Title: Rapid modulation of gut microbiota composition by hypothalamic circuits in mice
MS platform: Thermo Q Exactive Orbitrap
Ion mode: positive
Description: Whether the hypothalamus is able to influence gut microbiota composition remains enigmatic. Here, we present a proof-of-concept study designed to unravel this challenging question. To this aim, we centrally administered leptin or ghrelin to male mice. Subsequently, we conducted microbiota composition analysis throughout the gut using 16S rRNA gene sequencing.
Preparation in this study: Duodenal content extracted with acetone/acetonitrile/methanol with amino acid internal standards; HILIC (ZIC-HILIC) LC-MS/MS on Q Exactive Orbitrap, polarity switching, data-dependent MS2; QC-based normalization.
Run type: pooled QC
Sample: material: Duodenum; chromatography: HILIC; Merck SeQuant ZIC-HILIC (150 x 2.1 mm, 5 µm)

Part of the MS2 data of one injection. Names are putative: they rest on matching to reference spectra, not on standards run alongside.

add_spectrum(spectrum=1518, precursorMz=289.2271, chargeState="1+", rtSec=227, energy=53, peakList=[(56.050, 13, "C3H6N+"), (70.065, 5, "C4H8N+"), (84.081, 28, "C5H10N+ tetrahydropyridinium (piperidine type)"), (94.033, 5), (98.096, 18, "C6H12N+"), (117.872, 5), (140.144, 100, "C9H18N+"), (289.228, 49, "precursor")])
-> Neutral formula C18H28N2O ([M+H]+); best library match Bupivacaine, SMILES CCCCN1CCCCC1C(=O)Nc1c(C)cccc1C. A positional isomer or stereoisomer could give the same spectrum. Class: Organic acids and derivatives / Carboxylic acids and derivatives.

add_spectrum(spectrum=1538, precursorMz=232.1806, chargeState="1+", rtSec=230, energy=53, peakList=[(68.050, 41, "C4H6N+"), (93.057, 9, "C6H7N+•"), (94.065, 12, "C6H8N+"), (95.060, 70, "C5H7N2+"), (138.128, 12, "C9H16N+"), (150.128, 13, "C10H16N+"), (232.181, 100, "precursor")])
-> Likely formula C14H21N3 ([M+H]+, ion C14H22N3+).

add_spectrum(spectrum=1623, precursorMz=173.1324, chargeState="1+", rtSec=243, energy=53, peakList=[(57.070, 15, "C4H9+"), (65.039, 10, "C5H5+"), (69.070, 38, "C5H9+"), (91.054, 100, "C7H7+"), (95.086, 19, "C7H11+"), (105.070, 15, "C8H9+"), (115.055, 17, "C9H7+"), (117.070, 31, "C9H9+"), (129.071, 7, "C10H9+"), (131.086, 44, "C10H11+"), (136.117, 5), (139.118, 5), (173.133, 9, "precursor")])
-> The ion is C13H17+.

add_spectrum(spectrum=1625, precursorMz=196.1120, chargeState="1+", rtSec=243, energy=53, peakList=[(58.066, 4, "C3H8N+"), (64.013, 2), (92.001, 4), (115.055, 3, "C9H7+"), (128.006, 3), (128.062, 4, "C10H8+•"), (141.070, 11, "C11H9+"), (165.894, 3), (166.133, 3), (167.073, 10, "C12H9N+•"), (168.081, 6, "C12H10N+"), (180.081, 4, "C13H10N+"), (194.097, 3), (196.112, 100, "precursor")])
-> The ion is C14H14N+.

add_spectrum(spectrum=1629, precursorMz=222.1850, chargeState="1+", rtSec=244, energy=53, peakList=[(58.065, 100, "C3H8N+"), (60.064, 6), (92.002, 10), (149.096, 8, "C10H13O+")])
-> The ion is C14H24NO+.

add_spectrum(spectrum=1673, precursorMz=162.1276, chargeState="1+", rtSec=250, energy=53, peakList=[(51.032, 5), (58.065, 73, "C3H8N+"), (58.995, 52), (59.073, 5), (73.011, 17), (86.990, 13), (92.004, 12), (99.026, 15), (105.000, 7), (116.053, 11), (145.032, 7), (146.097, 41, "C10H12N+"), (147.105, 14, "C10H13N+•"), (162.128, 100, "precursor")])
-> The ion is C11H16N+.

add_spectrum(spectrum=1688, precursorMz=178.1337, chargeState="1+", rtSec=253, energy=53, peakList=[(53.024, 1), (56.050, 1, "C3H6N+"), (59.020, 1), (67.054, 1, "C5H7+"), (70.065, 2, "C4H8N+"), (80.050, 1, "C5H6N+"), (91.054, 2, "C7H7+"), (107.073, 1, "C7H9N+•"), (108.081, 4, "C7H10N+"), (121.076, 1, "C7H9N2+"), (123.092, 1, "C7H11N2+"), (134.084, 1, "C8H10N2+•"), (135.092, 3, "C8H11N2+"), (137.107, 2, "C8H13N2+"), (176.118, 2), (178.134, 100, "precursor")])
-> The ion is C10H16N3+.

add_spectrum(spectrum=1760, precursorMz=150.1276, chargeState="1+", rtSec=263, energy=53, peakList=[(58.065, 7, "C3H8N+"), (65.039, 5, "C5H5+"), (76.049, 4), (78.085, 4), (79.019, 4), (87.007, 5), (91.054, 100, "C7H7+"), (92.002, 22), (150.128, 34, "precursor")])
-> The ion is C10H16N+. Class: Benzene and substituted derivatives.
Structure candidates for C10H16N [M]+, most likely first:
Benzyltrimethylammonium, C[N+](C)(C)Cc1ccccc1 (0.30)
something else (0.70)
